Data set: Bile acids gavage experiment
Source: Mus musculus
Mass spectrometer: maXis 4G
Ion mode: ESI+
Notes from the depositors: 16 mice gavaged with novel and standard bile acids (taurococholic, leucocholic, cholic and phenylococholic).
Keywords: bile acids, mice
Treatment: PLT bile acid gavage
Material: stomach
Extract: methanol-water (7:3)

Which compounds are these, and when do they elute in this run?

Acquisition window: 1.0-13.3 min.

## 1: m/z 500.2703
95.0913 (6), 104.1094 (6), 120.9716 (10), 145.9990 (11, C2H6NNaO3P+), 146.9817 (5, C2H5NaO4P+), 176.9930 (9, C3H7NaO5P+), 184.0737 (9), 190.9641 (6), 195.0042 (39), 246.9894 (7), 337.2086 (5), 337.2711 (50, C19H38NaO3+), 338.2749 (11), 377.2625 (9), 439.2165 (24), 440.2198 (6), 441.2266 (6), 457.2301 (100, C21H39NaO7P+ loss of C2H5N), 458.2365 (24), 473.1980 (31), 474.2014 (9), 475.2048 (5)
Annotation: Ion C23H44NNaO7P+, likely [M+Na]+ of C23H44NO7P; structure open. Likely class: Glycerophospholipids. Retention time: 6.3 min.

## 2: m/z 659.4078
86.1022 (6), 110.0735 (11), 111.0794 (9), 120.0849 (8), 129.1071 (9), 159.0939 (5), 183.1459 (7), 199.1810 (44, C11H23N2O+), 200.1834 (7), 207.0677 (5, C12H7N4+), 211.1459 (8, C11H19N2O2+), 217.1326 (49), 218.1326 (5), 223.1055 (20), 226.1167 (5), 227.1752 (55, C12H23N2O2+), 228.1768 (10), 245.1295 (36, C14H17N2O2+), 246.1320 (8), 320.1596 (100), 321.1603 (29), 433.2412 (11, C17H33N6O7+)
Annotation: Ion C34H55N6O7+, likely [M+H]+ of C34H54N6O7; structure open. Retention time: 4.4 min.

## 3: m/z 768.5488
103.0764 (6, C5H11O2+), 109.1029 (5), 120.9680 (8, C2H2O4P+), 123.0454 (5, C7H7O2+), 129.0935 (5), 135.1195 (6), 146.9836 (14, C4H4O4P+), 147.1021 (6, C7H15O3+), 164.0114 (20, C4H7NO4P+), 184.0735 (100, C5H15NO4P+), 185.0774 (7), 191.1264 (9), 203.1773 (9), 267.2631 (8), 341.3042 (33, C21H41O3+), 342.3040 (7), 395.3181 (7, C24H43O4+), 603.5311 (5), 625.5125 (6), 626.5168 (8), 627.5306 (58), 628.5303 (30, C40H70NO4+)
Annotation: Ion formula C43H79NO8P+; adduct and structure open. Likely class: Glycerophospholipids. Retention time: 9.5 min.

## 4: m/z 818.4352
101.0747 (7), 129.1079 (9), 136.0776 (19), 181.0937 (8), 183.1507 (28, C10H19N2O+), 189.1252 (8), 211.1429 (32), 257.1286 (8, C15H17N2O2+), 292.1278 (65), 293.1299 (8), 309.1528 (9), 324.2213 (10), 339.2005 (11), 399.2581 (100), 400.2616 (23), 420.1868 (51), 509.3105 (11), 517.2394 (8), 527.3187 (36), 630.3163 (16), 743.4046 (16, C36H55N8O9+ loss of C2H5NO2), 818.4365 (23, precursor)
Annotation: Ion C38H60N9O11+, likely [M+H]+ of C38H59N9O11; structure open. Retention time: 3.4 min.

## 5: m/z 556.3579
105.0738 (7), 120.0857 (53), 131.0897 (7), 147.1166 (6, C11H15+), 159.1139 (8), 166.0877 (100, C9H12NO2+ (piece *NC(Cc1ccccc1)C(=O)O)), 167.0910 (11), 199.1481 (16, C15H19+), 209.1315 (23, C16H17+), 213.1618 (18), 223.1478 (8, C17H19+), 225.1619 (9), 227.1436 (20, C16H19O+), 227.1781 (14, C17H23+), 248.1265 (16), 255.1768 (10), 319.2390 (26), 337.2511 (69, C24H33O+), 338.2565 (22), 355.2615 (8, C24H35O2+), 502.3317 (19, C33H44NO3+ loss of 3 H2O), 503.3351 (13, C30H47O6+ loss of C3H3N)
Annotation: Level 2: Phe-CA | C33H49NO6 | [M+H]+ | CC(CCC(=O)NC(Cc1ccccc1)C(=O)O)C1CCC2C3C(O)CC4CC(O)CCC4(C)C3CC(O)C12C. Retention time: 5.7 min.

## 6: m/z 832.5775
86.1003 (2), 103.0807 (1), 133.0872 (2), 146.9843 (13, C4H4O4P+), 184.0739 (100, C5H15NO4P+), 185.0759 (5), 207.9930 (5), 624.4960 (2), 627.5439 (2), 645.4818 (3), 646.4791 (4), 649.5139 (8), 650.5172 (4), 651.5263 (4), 769.4865 (2), 773.5049 (4), 774.5001 (4), 774.5657 (2), 775.5655 (2), 828.5342 (3), 829.5735 (3), 832.5789 (11, precursor)
Annotation: Ion C48H83NO8P+, likely [M+H]+ of C48H82NO8P; structure open. Likely class: Glycerophospholipids. Retention time: 9.5 min.

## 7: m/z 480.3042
81.0752 (3), 83.0918 (3), 95.0919 (3), 97.1049 (3), 98.9896 (3), 104.1108 (5), 107.0885 (2), 125.0024 (8), 135.1193 (4), 142.0299 (3), 149.1358 (2), 155.0125 (4), 181.0262 (6, C5H10O5P+), 184.0750 (16), 198.0546 (3), 240.0988 (6, C8H19NO5P+), 265.2529 (5, C18H33O+), 308.2928 (28, C20H38NO+), 309.3001 (4), 339.2873 (100, C21H39O3+), 340.2905 (24), 341.2971 (2)
Annotation: Ion formula C23H47NO7P+; adduct and structure open. Retention time: 6.7 min.

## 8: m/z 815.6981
125.0044 (2), 146.9858 (2), 158.9654 (2), 184.0735 (100, C5H15NO4P+), 185.0759 (10), 186.0792 (1), 189.9951 (2), 202.1152 (1), 207.9988 (15), 213.1240 (2), 226.9478 (3), 320.8587 (2), 341.2991 (2), 421.2666 (2), 446.9218 (1), 568.8210 (2), 628.5535 (2), 674.5092 (2), 697.4633 (2), 756.5566 (3), 757.5831 (2), 812.5859 (2)
Annotation: Ion C47H96N2O6P+, likely [M+H]+ of C47H95N2O6P; structure open. Retention time: 13.2 min.

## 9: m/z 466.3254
86.1016 (10), 104.1117 (37), 125.0037 (36), 133.1089 (3), 149.0959 (2), 151.0200 (5), 177.1674 (3), 181.0257 (25, C5H10O5P+), 182.0328 (3), 184.0743 (100, C5H15NO4P+), 185.0760 (9), 190.9628 (3), 192.9371 (3), 199.1501 (4), 224.1010 (4), 240.0993 (18, C8H19NO5P+), 248.9317 (4), 319.1959 (5), 337.2094 (5), 351.1810 (3), 355.2091 (3), 466.3263 (13, precursor)
Annotation: Ion C23H49NO6P+, likely [M+H]+ of C23H48NO6P; structure open. Likely class: Glycerophospholipids. Retention time: 6.5 min.

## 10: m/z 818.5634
103.0811 (5), 161.1207 (4), 177.1105 (4), 183.1046 (5), 184.0741 (100), 185.0737 (12), 235.1552 (4, C11H23O5+), 262.1992 (4), 477.3084 (4), 625.3821 (4), 682.7822 (6), 697.3478 (3), 782.5737 (4), 785.5665 (4), 804.5442 (4), 806.5734 (13), 815.5380 (4), 816.5322 (5), 816.6955 (3), 816.7282 (4), 818.5661 (6, precursor)
Annotation: Ion formula C45H82NNaO8P+; adduct and structure open. Another ion of the same compound would help confirm this. Retention time: 9.4 min.

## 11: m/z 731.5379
197.1209 (2), 206.1258 (2), 243.1433 (5), 337.2040 (1), 374.2573 (29), 374.7587 (16), 375.2600 (5), 376.2550 (1), 377.2650 (100, C21H38NaO4+), 378.2683 (34), 379.2703 (4)
Annotation: Ion formula C42H76NaO8+; adduct and structure open. Retention time: 7.8 min.

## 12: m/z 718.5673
115.0764 (6, C6H11O2+), 121.0992 (5), 181.0852 (4, C10H13O3+), 184.0737 (100, C5H15NO4P+), 185.0756 (16), 193.0877 (6, C11H13O3+), 197.0806 (5, C10H13O4+), 265.1452 (4, C15H21O4+), 282.2752 (4), 303.2233 (5), 305.1346 (5), 308.2928 (5), 322.2362 (4), 323.1490 (5), 337.1999 (6), 384.8799 (5), 403.3373 (5, C23H48O3P+), 478.3184 (7), 485.2660 (4), 575.5098 (7), 577.5182 (12, C37H69O4+), 578.5292 (6, C33H73NO4P+)
Annotation: Level 3: PC O-32:1 | C40H80NO7P | [M+H]+. Retention time: 8.5 min.

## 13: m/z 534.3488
86.1016 (4), 104.1120 (51), 105.1153 (3), 146.9845 (22, C4H4O4P+), 164.9959 (3), 176.9922 (9, C3H7NaO5P+), 184.0738 (19), 195.0052 (2), 203.0077 (3), 221.0191 (25, C5H11NaO6P+), 222.0269 (2), 235.0326 (2), 240.0997 (2), 351.2915 (2), 399.2203 (3), 431.2506 (4), 443.2504 (6), 459.2431 (2), 460.2487 (2), 475.2771 (100, C22H45NaO7P+ loss of C3H9N), 476.2800 (29), 534.3483 (10, precursor)
Annotation: Ion C25H54NNaO7P+, likely [M+Na]+ of C25H54NO7P; structure open. Retention time: 6.7 min.
Candidates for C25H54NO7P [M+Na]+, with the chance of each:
- 0.21 1-O-(2-methoxyhexadecyl)-glycerol-3-phosphocholine, CCCCCCCCCCCCCCC(COCC(O)COP(=O)([O-])OCC[N+](C)(C)C)OC
- 0.05 CCCCCCCCCCCCCCCCC(O)OCC(O)COP(=O)([O-])OCC[N+](C)(C)C (in silico)
- 0.04 CCCCCCCCCCCCCCCC(C)(O)OCC(O)COP(=O)([O-])OCC[N+](C)(C)C
- 0.70 other

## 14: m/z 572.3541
133.1036 (12), 135.1190 (9), 136.0779 (51), 165.0549 (23, C9H9O3+ (piece *C(Cc1ccc(O)cc1)C(=O)O)), 182.0811 (100, C9H12NO3+ (piece *NC(Cc1ccc(O)cc1)C(=O)O)), 183.0851 (26), 189.1247 (8), 199.1481 (15, C15H19+), 209.1359 (27), 213.1640 (23, C16H21+), 223.1460 (10), 227.1420 (38, C16H19O+), 264.1218 (22, C14H18NO4+ (piece *C(C)CCC(=O)NC(Cc1ccc(O)cc1)C(=O)O)), 293.2202 (10), 309.2564 (9, C23H33+), 319.2407 (26, C24H31+), 320.2415 (12), 337.2509 (74, C24H33O+), 338.2553 (17), 518.3247 (30), 519.3270 (16), 536.3377 (10, C33H46NO5+ loss of 2 H2O)
Annotation: [M+H]+, C33H49NO7, CC(CCC(=O)NC(Cc1ccc(O)cc1)C(=O)O)C1CCC2C3C(O)CC4CC(O)CCC4(C)C3CC(O)C12C, Tyr-CA [level 2]. Retention time: 5.2 min.

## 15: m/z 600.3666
86.1022 (13), 110.0746 (19), 120.0867 (16), 128.0853 (20), 129.0706 (13, C10H9+), 129.1046 (31), 136.0786 (29), 146.0959 (45, C10H12N+), 185.1663 (25, C10H21N2O+), 211.1213 (21, C11H17NO3+•), 212.1070 (19, C14H14NO+), 213.1618 (22, C11H21N2O2+), 229.1329 (19, C14H17N2O+), 239.1124 (66), 240.0991 (99), 257.1233 (100), 325.1881 (37), 352.1963 (41), 353.1804 (83), 370.2082 (54, C16H28N5O5+), 376.1879 (14, C21H28O6+•), 451.2632 (15)
Annotation: Ion formula C27H50N7O8+; adduct and structure open. Another ion of the same compound would help confirm this. Retention time: 3.7 min.

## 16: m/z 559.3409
86.1023 (44), 110.0747 (35), 120.0835 (25), 129.1075 (15), 136.0786 (26), 159.0944 (17), 171.1148 (31), 173.1299 (28, C8H17N2O2+), 187.1103 (15, C11H13N3+•), 201.1279 (15, C14H17O+), 202.0809 (36), 228.1343 (52, C10H18N3O3+), 240.1344 (23, C11H18N3O3+), 269.1593 (43), 287.1703 (54, C12H23N4O4+), 297.1549 (100), 298.1608 (21), 315.1657 (71, C13H23N4O5+), 382.2436 (30), 400.2530 (29), 410.2391 (18, C19H32N5O5+), 428.2489 (17, C19H34N5O6+)
Annotation: Ion C25H47N6O8+, likely [M+H]+ of C25H46N6O8; structure open. Retention time: 3.7 min.
